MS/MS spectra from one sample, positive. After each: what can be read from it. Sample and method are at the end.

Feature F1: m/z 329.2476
{'329.247': 100 [C22H33O2+ precursor], '95.086': 23 [C7H11+], '145.102': 20 [C11H13+], '81.070': 18 [C6H9+], '159.117': 16 [C12H15+], '74.060': 15, '311.238': 9, '187.149': 9 [C14H19+], '133.101': 8 [C10H13+], '161.132': 8 [C12H17+], '121.101': 8 [C9H13+], '135.117': 7 [C10H15+], '173.133': 7 [C13H17+], '107.086': 7 [C8H11+], '109.102': 7 [C8H13+], '293.228': 7, '201.165': 7 [C15H21+], '269.226': 6 [C20H29+ (C2H4O2 lost)], '67.055': 6 [C5H7+], '69.070': 6 [C5H9+], '93.071': 6 [C7H9+], '185.097': 5}
What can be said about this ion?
Composition C22H33O2+; not identified further. (p = 1.00). tR 5.8 min.

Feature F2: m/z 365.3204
{'365.320': 100 [C27H41+ precursor], '109.101': 18 [C8H13+], '81.070': 14 [C6H9+], '95.086': 14 [C7H11+], '145.102': 12 [C11H13+], '227.180': 11 [C17H23+], '69.070': 11 [C5H9+], '107.086': 11 [C8H11+], '255.211': 10 [C19H27+], '119.086': 9 [C9H11+], '253.196': 9 [C19H25+], '213.165': 7, '67.055': 5 [C5H7+], '159.117': 5 [C12H15+], '105.070': 5 [C8H9+], '215.179': 5 [C16H23+], '135.117': 5 [C10H15+], '121.101': 5 [C9H13+], '283.242': 5 [C21H31+ (C6H10 lost)], '111.117': 4 [C8H15+], '147.117': 4 [C11H15+], '309.258': 4 [C23H33+ (C4H8 lost)]}
Identity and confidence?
Composition C27H41+; not identified further. (p = 0.99). tR 6.1 min.

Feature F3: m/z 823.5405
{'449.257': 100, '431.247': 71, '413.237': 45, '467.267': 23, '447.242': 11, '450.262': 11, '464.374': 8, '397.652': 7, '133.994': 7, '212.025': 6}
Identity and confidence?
Unknown. tR 5.8 min.

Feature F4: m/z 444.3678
{'85.029': 100 [C4H5O2+], '60.081': 13 [C3H10N+], '287.223': 9 [C16H31O4+], '109.101': 7 [C8H13+], '95.086': 7 [C7H11+], '149.132': 7 [C11H17+], '81.070': 4 [C6H9+], '149.096': 4 [C10H13O+], '93.070': 4, '69.070': 4, '133.102': 4, '121.102': 3, '135.117': 3, '147.117': 3, '97.065': 3, '426.346': 3, '425.346': 3, '119.086': 3, '67.055': 2, '175.148': 2, '271.206': 2}
Best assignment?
acylcarnitine; CAR 18:0;O; C25H49NO5; [M+H]+. tR 5.7 min.

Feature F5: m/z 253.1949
{'253.195': 100 [C19H25+ precursor], '211.148': 31 [C16H19+ (C3H6 lost)], '159.117': 18 [C12H15+ (C7H10 lost)], '155.086': 18 [C12H11+ (C7H14 lost)], '95.086': 14 [C7H11+], '197.132': 13 [C15H17+ (C4H8 lost)], '171.117': 6 [C13H15+ (C6H10 lost)], '141.070': 6 [C11H9+], '169.101': 5 [C13H13+ (C6H12 lost)], '91.055': 4 [C7H7+], '157.102': 4 [C12H13+ (C7H12 lost)], '69.070': 4 [C5H9+], '125.096': 4, '133.102': 4 [C10H13+], '93.070': 3 [C7H9+], '97.101': 3 [C7H13+], '222.800': 3, '143.085': 3 [C11H11+], '83.086': 3 [C6H11+]}
What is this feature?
Composition C19H25+; not identified further. (p = 1.00). tR 5.7 min.

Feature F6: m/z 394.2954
{'85.029': 100 [C4H5O2+], '394.295': 81 [C23H40NO4+ precursor], '60.081': 22 [C3H10N+], '96.044': 19 [C5H6NO+], '81.070': 12 [C6H9+], '93.070': 12 [C7H9+], '95.086': 11 [C7H11+], '121.101': 10 [C9H13+], '107.085': 10 [C8H11+], '67.055': 7 [C5H7+], '79.054': 7 [C6H7+], '191.180': 7 [C14H23+], '157.050': 6 [C7H9O4+], '159.117': 6 [C12H15+], '109.101': 6 [C8H13+], '69.070': 6 [C5H9+], '135.117': 5 [C10H15+], '144.102': 3, '83.086': 3, '119.085': 2, '189.164': 2, '55.055': 2}
Best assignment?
Composition C23H40NO4+; not identified further. Likely class: Fatty Acyls. (p = 1.00). tR 5.7 min.

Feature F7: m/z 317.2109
{'317.211': 100 [C20H29O3+ precursor], '149.096': 32 [C10H13O+], '271.206': 12 [C19H27O+ (CH2O2 lost)], '163.112': 8 [C11H15O+], '215.143': 5 [C15H19O+], '253.195': 5 [C19H25+ (CH2O2 + H2O lost)], '189.128': 5 [C13H17O+], '107.049': 4 [C7H7O+], '109.101': 4 [C8H13+], '197.132': 3 [C15H17+], '107.086': 3 [C8H11+], '135.117': 3 [C10H15+], '159.117': 3 [C12H15+], '93.070': 3 [C7H9+], '147.117': 3 [C11H15+], '299.200': 3 [C20H27O2+ (H2O lost)], '95.086': 2 [C7H11+], '121.101': 2 [C9H13+], '81.070': 2 [C6H9+], '161.133': 2 [C12H17+], '147.081': 2 [C10H11O+], '145.101': 2 [C11H13+]}
Best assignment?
Composition C20H29O3+; not identified further. (p = 1.00). tR 5.9 min.

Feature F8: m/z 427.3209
{'427.321': 100 [C28H43O3+ precursor], '217.159': 11 [C15H21O+], '203.144': 8 [C14H19O+], '95.086': 8 [C7H11+], '107.085': 6 [C8H11+], '173.133': 6 [C13H17+], '109.101': 5 [C8H13+], '409.310': 5 [C28H41O2+ (H2O lost)], '149.096': 5 [C10H13O+], '189.164': 5 [C14H21+], '81.070': 5 [C6H9+], '175.111': 4 [C12H15O+], '159.117': 4 [C12H15+], '145.101': 4 [C11H13+], '121.101': 4 [C9H13+], '201.164': 4 [C15H21+], '177.164': 4 [C13H21+], '133.101': 4 [C10H13+], '147.116': 4 [C11H15+], '105.070': 2 [C8H9+], '187.148': 2 [C14H19+], '189.128': 2 [C13H17O+]}
Annotation?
Likely formula C28H42O3 ([M+H]+, ion C28H43O3+). (p = 0.84). tR 6.3 min.

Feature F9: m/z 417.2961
{'85.029': 100 [C4H5O2+], '145.061': 94 [C5H9N2O3+], '119.085': 43 [C9H11+], '106.050': 32 [C3H8NO3+], '120.089': 22, '116.034': 20 [C4H6NO3+], '312.254': 19 [C18H34NO3+], '266.248': 19 [C17H32NO+], '95.085': 18 [C7H11+], '381.276': 8 [C21H37N2O4+ (2 H2O lost)], '284.258': 8 [C17H34NO2+], '399.281': 7, '107.085': 7 [C8H11+], '83.086': 7 [C6H11+], '81.070': 6 [C6H9+], '93.070': 6 [C7H9+], '399.327': 6, '135.118': 5 [C10H15+], '121.101': 5 [C9H13+], '97.101': 5 [C7H13+], '57.070': 5 [C4H9+], '101.060': 5 [C5H9O2+]}
What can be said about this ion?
Likely formula C21H40N2O6 ([M+H]+, ion C21H41N2O6+). (p = 0.96). tR 6.0 min.
Structure candidates for C21H40N2O6 [M+H]+, most likely first: 0.08 CCCCCCCCCCCCCC(O)CC(=O)NCC(=O)NC(CO)C(=O)O (in silico) | 0.05 CC(C)CCCCCCCCCCC(O)CC(=O)NCC(=O)NC(CO)C(=O)O (in silico) | 0.87 none of these

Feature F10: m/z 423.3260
{'423.324': 100 [C29H43O2+ precursor], '95.086': 72 [C7H11+], '187.148': 66 [C14H19+], '109.101': 62 [C8H13+], '189.164': 54 [C14H21+], '201.164': 52 [C15H21+], '119.086': 49 [C9H11+], '175.148': 48 [C13H19+], '145.101': 45 [C11H13+], '161.132': 45 [C12H17+], '121.101': 44 [C9H13+], '107.086': 44 [C8H11+], '177.164': 41 [C13H21+], '233.153': 41 [C15H21O2+], '203.180': 39 [C15H23+], '147.117': 39 [C11H15+], '159.117': 36 [C12H15+], '81.070': 36 [C6H9+], '173.133': 35 [C13H17+], '133.101': 30 [C10H13+], '149.132': 30 [C11H17+], '135.117': 27 [C10H15+]}
Best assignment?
Level 3: related to the [M+H-H2O]+ ion of 3-Hydroxy-11-ursen-28,13-olide, CC1CCC23CCC4(C)C5(C)CCC6C(C)(C)C(O)CCC6(C)C5C=CC4(OC2=O)C3C1C, with -CH2 (-14.0157 Da). 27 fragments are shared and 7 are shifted. Ion formula C29H43O2+. The formula is firmer than the structure. tR 5.8 min.

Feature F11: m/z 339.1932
{'321.182': 100 [C20H26NaO2+ (H2O lost)], '339.194': 16 [C20H28NaO3+ precursor], '322.186': 12, '295.157': 11, '133.101': 3, '81.070': 3, '95.086': 3, '67.055': 3, '107.085': 3, '253.196': 3, '109.101': 3, '93.070': 2, '57.070': 2, '282.855': 2, '271.887': 2}
Which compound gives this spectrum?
Likely formula C20H28O3 ([M+Na]+, ion C20H28NaO3+). (p = 0.89). tR 5.9 min.
Structure candidates for C20H28O3 [M+Na]+, most likely first: 0.45 CC(C)(O)c1ccc2c(c1)CCC1C(C)(C(=O)O)CCCC21C | 0.10 CC(C)c1ccc2c(c1)C(O)CC1C(C)(C(=O)O)CCCC21C | 0.45 none of these

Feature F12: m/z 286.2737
{'286.274': 100 [C17H36NO2+ precursor], '256.264': 50 [C16H34NO+ (CH2O lost)], '268.264': 33 [C17H34NO+ (H2O lost)], '60.045': 15 [C2H6NO+], '95.086': 12 [C7H11+], '240.269': 12 [C16H34N+ (CH2O2 lost)], '57.070': 11 [C4H9+], '109.101': 9 [C8H13+], '71.086': 9 [C5H11+], '56.050': 6 [C3H6N+], '81.070': 5 [C6H9+], '226.255': 3, '86.060': 3 [C4H8NO+], '97.102': 3 [C7H13+], '69.070': 3 [C5H9+], '85.101': 3 [C6H13+], '83.086': 3 [C6H11+], '188.198': 3}
What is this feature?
Composition C17H36NO2+; not identified further. (p = 1.00). tR 6.0 min.

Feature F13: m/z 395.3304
{'395.332': 100 [C28H43O+ precursor], '173.133': 70 [C13H17+], '95.086': 60 [C7H11+], '187.148': 55 [C14H19+], '119.085': 47 [C9H11+], '121.101': 46 [C9H13+], '159.117': 40 [C12H15+], '133.101': 38 [C10H13+], '149.133': 38 [C11H17+], '107.086': 37 [C8H11+], '109.101': 35 [C8H13+], '85.029': 33, '189.164': 31 [C14H21+], '147.117': 31 [C11H15+], '161.133': 30 [C12H17+], '93.070': 28 [C7H9+], '81.070': 27 [C6H9+], '145.102': 27 [C11H13+], '175.149': 25 [C13H19+], '177.165': 21 [C13H21+], '163.148': 14 [C12H19+], '135.117': 13 [C10H15+]}
What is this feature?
Composition C28H43O+; not identified further. (p = 0.97). tR 6.0 min.

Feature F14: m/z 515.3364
{'409.311': 100 [C28H41O2+], '469.331': 92 [C30H45O4+ (CH2O2 lost)], '207.174': 41 [C14H23O+], '81.070': 26 [C6H9+], '189.163': 24 [C14H21+], '201.128': 21 [C14H17O+], '470.335': 18, '515.342': 17 [C31H47O6+ precursor], '175.148': 17 [C13H19+], '329.248': 16 [C22H33O2+], '159.117': 15 [C12H15+], '410.312': 13, '173.133': 12 [C13H17+], '497.326': 11 [C31H45O5+ (H2O lost)], '135.117': 11 [C10H15+], '95.086': 11 [C7H11+], '187.113': 10 [C13H15O+], '391.300': 9 [C28H39O+], '193.159': 9 [C13H21O+], '109.102': 9 [C8H13+], '147.117': 9 [C11H15+], '133.102': 8 [C10H13+]}
Annotation?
Likely formula C31H46O6 ([M+H]+, ion C31H47O6+). (p = 0.82). tR 5.9 min.
Structure candidates for C31H46O6 [M+H]+, most likely first: 0.12 COC(=O)C1(C)CCC2(C(=O)O)CCC3(C)C(=CC(=O)C4C5(C)CCC(O)C(C)(C)C5CCC43C)C2C1 (in silico) | 0.06 COC(=O)C1(C)C(O)CCC2(C)C1CCC1(C)C2C(=O)C=C2C3CC(C)(C(=O)O)CCC3(C)CCC21C | 0.82 none of these

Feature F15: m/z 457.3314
{'95.086': 100 [C7H11+], '149.096': 66 [C10H13O+], '109.101': 55 [C8H13+], '119.086': 49 [C9H11+], '135.117': 49 [C10H15+], '107.086': 46 [C8H11+], '121.101': 42 [C9H13+], '149.133': 36 [C11H17+], '175.148': 34 [C13H19+], '161.133': 34 [C12H17+], '133.101': 34 [C10H13+], '189.164': 33 [C14H21+], '81.070': 30 [C6H9+], '147.117': 28 [C11H15+], '177.164': 28 [C13H21+], '187.148': 28 [C14H19+], '159.117': 27 [C12H15+], '163.148': 24 [C12H19+], '173.133': 22 [C13H17+], '93.070': 21 [C7H9+], '201.164': 21 [C15H21+], '145.101': 20 [C11H13+]}
Which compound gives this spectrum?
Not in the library, but it fragments like Betulonic acid (C=C(C)C1CCC2(C(=O)O)CCC3(C)C(CCC4C5(C)CCC(=O)C(C)(C)C5CCC43C)C12) offset by +1.9793 = +O -CH2. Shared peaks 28, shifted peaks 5. So [M+H]+ of C29H44O4. Treat the relationship as a lead only. tR 6.2 min.

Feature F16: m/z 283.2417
{'283.242': 100 [C21H31+ precursor], '95.086': 12 [C7H11+], '201.164': 11 [C15H21+ (C6H10 lost)], '173.132': 11 [C13H17+], '147.117': 10 [C11H15+], '159.117': 9 [C12H15+], '135.117': 9 [C10H15+], '227.179': 8 [C17H23+ (C4H8 lost)], '119.086': 8 [C9H11+], '81.070': 8 [C6H9+], '175.148': 8 [C13H19+], '161.133': 7 [C12H17+], '149.133': 7 [C11H17+], '107.086': 7 [C8H11+], '145.101': 7 [C11H13+], '187.148': 7 [C14H19+ (C7H12 lost)], '121.101': 7 [C9H13+], '213.164': 6 [C16H21+ (C5H10 lost)], '189.163': 6 [C14H21+ (C7H10 lost)], '93.070': 6 [C7H9+], '105.070': 5 [C8H9+], '133.101': 5 [C10H13+]}
What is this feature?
Composition C21H31+; not identified further. (p = 0.95). tR 6.2 min.
Structure candidates for C21H34O2 [M+H-2H2O]+, most likely first: 0.16 C=CC1CCC2C3C(O)CC4CC(O)CCC4(C)C3CCC12C | 0.09 C=CC1CCC2C3CCC4CC(O)CCC4(C)C3CC(O)C12C | 0.75 none of these

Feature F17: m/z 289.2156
{'289.216': 100 [C19H29O2+ precursor], '95.086': 39 [C7H11+], '60.045': 36, '147.117': 31 [C11H15+], '253.195': 30 [C19H25+ (2 H2O lost)], '271.206': 29 [C19H27O+ (H2O lost)], '270.279': 28, '81.070': 27 [C6H9+], '105.070': 21 [C8H9+], '161.133': 21 [C12H17+], '133.102': 21 [C10H13+], '119.085': 19 [C9H11+], '107.085': 11 [C8H11+], '69.070': 11 [C5H9+], '121.101': 11 [C9H13+], '67.055': 10 [C5H7+], '173.132': 10 [C13H17+], '159.117': 9 [C12H15+], '271.170': 9, '131.086': 8 [C10H11+], '109.101': 8 [C8H13+], '258.059': 7}
Identity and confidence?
Composition C19H29O2+; not identified further. (p = 1.00). tR 5.7 min.

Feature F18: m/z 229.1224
{'229.123': 100 [C15H17O2+ precursor], '201.128': 25 [C14H17O+ (CO lost)], '173.133': 21 [C13H17+ (C2O2 lost)], '145.101': 9 [C11H13+ (C4H4O2 lost)], '183.116': 9 [C14H15+ (CH2O2 lost)], '151.040': 9, '105.070': 7 [C8H9+], '105.034': 6 [C7H5O+], '119.085': 6 [C9H11+], '93.069': 6 [C7H9+], '95.086': 6 [C7H11+], '159.117': 5 [C12H15+ (C3H2O2 lost)], '109.101': 5 [C8H13+], '53.971': 5, '169.100': 5, '79.912': 5, '133.023': 5, '85.101': 4, '66.943': 4, '60.017': 4}
What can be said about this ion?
Composition C15H17O2+; not identified further. (p = 0.99). tR 5.9 min.

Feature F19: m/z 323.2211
{'123.044': 100 [C7H7O2+], '95.086': 73 [C7H11+], '305.211': 69 [C19H29O3+ (H2O lost)], '81.070': 61 [C6H9+], '159.117': 58 [C12H15+], '105.070': 57 [C8H9+], '69.070': 47 [C5H9+], '266.199': 44, '133.101': 43 [C10H13+], '119.086': 41 [C9H11+], '174.136': 27, '121.101': 25 [C9H13+], '109.101': 24 [C8H13+], '145.101': 23 [C11H13+], '91.054': 22 [C7H7+], '252.182': 22, '212.152': 22, '93.070': 22 [C7H9+], '226.168': 21, '160.120': 19, '173.132': 18 [C13H17+], '197.132': 18}
What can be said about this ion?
Composition C19H31O4+; not identified further. (p = 0.99). tR 5.7 min.

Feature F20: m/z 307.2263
{'307.226': 100 [C19H31O3+ precursor], '279.231': 96, '69.070': 63 [C5H9+], '81.070': 42 [C6H9+], '95.086': 39 [C7H11+], '93.070': 38 [C7H9+], '111.081': 34 [C7H11O+], '151.113': 33 [C10H15O+], '95.050': 31 [C6H7O+], '239.165': 31, '67.055': 29 [C5H7+], '83.086': 26 [C6H11+], '139.076': 17, '109.102': 17 [C8H13+], '135.118': 17 [C10H15+], '275.201': 16, '107.086': 15 [C8H11+], '223.170': 15, '147.117': 15 [C11H15+], '119.086': 15 [C9H11+], '97.065': 15 [C6H9O+], '145.102': 15 [C11H13+]}
Identity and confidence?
Level 3: related to FA 18:3;O, with +C (+12.0000 Da). (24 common, 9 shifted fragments) That gives C19H30O3 ([M+H]+). The formula is firmer than the structure. tR 6.0 min.

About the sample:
Sample origin: Mus musculus
Mass spectrometer: Q Exactive
Sample: time: surgery; extract: methanol-water (1:1); strain: C57BL/6N; latitude and longitude as deposited: 42.06 N, 87.67 W; method: C18 reverse phase, positive mode, Q Exactive; sleep: ad libitum; treatment: BBS (control); material: stool
Data set: ONR Primary - Stool
Tags: sleep, GNPS, ONR, Stool, Metabolomics
